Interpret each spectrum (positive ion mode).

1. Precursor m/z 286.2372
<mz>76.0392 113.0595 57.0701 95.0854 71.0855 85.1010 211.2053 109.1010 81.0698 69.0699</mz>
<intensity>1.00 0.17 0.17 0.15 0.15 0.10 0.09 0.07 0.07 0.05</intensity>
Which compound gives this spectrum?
Neutral formula C16H31NO3 ([M+H]+); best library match Gly-C14:0, SMILES CCCCCCCCCCCCCC(=O)NCC(=O)O. Chain, branch and double-bond positions are not determined. Class: Organic acids and derivatives / Carboxylic acids and derivatives. Elutes at 6.7 min.

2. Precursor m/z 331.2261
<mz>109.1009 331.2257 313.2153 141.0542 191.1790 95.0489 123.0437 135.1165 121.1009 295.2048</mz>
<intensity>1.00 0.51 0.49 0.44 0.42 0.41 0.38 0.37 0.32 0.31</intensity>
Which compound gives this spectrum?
Ion formula C21H31O3+; adduct and structure open. Likely class: Prenol lipids. (p = 1.00). Elutes at 6.8 min.

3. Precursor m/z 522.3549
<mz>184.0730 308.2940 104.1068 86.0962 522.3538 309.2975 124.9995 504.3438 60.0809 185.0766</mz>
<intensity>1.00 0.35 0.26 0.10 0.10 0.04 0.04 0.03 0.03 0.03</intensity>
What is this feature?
LPC 18:1, C26H52NO7P, [M+H]+; lysophosphatidylcholine by its class-specific fragments. Elutes at 6.7 min.

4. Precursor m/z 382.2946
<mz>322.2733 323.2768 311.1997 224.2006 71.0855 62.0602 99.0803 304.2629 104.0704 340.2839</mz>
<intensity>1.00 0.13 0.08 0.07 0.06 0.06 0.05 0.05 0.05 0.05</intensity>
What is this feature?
Ion formula C22H40NO4+; adduct and structure open. (p = 0.99). Elutes at 6.8 min.

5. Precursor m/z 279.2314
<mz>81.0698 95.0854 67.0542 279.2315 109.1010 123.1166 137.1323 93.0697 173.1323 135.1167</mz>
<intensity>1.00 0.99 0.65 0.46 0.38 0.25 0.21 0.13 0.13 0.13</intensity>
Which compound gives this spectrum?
Ion formula C18H31O2+; adduct and structure open. (p = 1.00). Elutes at 6.7 min.

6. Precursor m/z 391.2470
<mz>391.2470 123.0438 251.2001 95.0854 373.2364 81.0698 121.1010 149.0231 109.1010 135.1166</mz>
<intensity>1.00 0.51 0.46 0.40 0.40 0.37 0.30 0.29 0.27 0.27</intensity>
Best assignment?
Ion formula C23H35O5+; adduct and structure open. Likely class: Prenol lipids. (p = 1.00). Elutes at 6.7 min.

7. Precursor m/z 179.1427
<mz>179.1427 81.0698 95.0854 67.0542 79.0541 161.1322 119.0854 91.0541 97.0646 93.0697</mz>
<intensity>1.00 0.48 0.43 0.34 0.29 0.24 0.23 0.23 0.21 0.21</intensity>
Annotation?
Ion formula C12H19O+; adduct and structure open. (p = 1.00). Elutes at 6.7 min.

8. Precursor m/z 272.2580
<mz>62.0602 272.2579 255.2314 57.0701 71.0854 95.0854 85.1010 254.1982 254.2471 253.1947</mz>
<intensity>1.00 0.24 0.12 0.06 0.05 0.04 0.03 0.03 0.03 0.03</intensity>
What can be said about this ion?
Level 3: NAE 14:0 | C16H33NO2 | [M+H]+. Elutes at 6.7 min.

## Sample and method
Source: Alternaria
Instrument: Q Exactive
Preparation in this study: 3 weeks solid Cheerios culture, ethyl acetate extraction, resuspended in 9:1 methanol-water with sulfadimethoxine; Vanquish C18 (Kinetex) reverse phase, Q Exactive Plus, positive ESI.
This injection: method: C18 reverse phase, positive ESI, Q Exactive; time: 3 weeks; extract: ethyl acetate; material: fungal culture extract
Project: Chemical and Genetic Fungal Diversity
Accession: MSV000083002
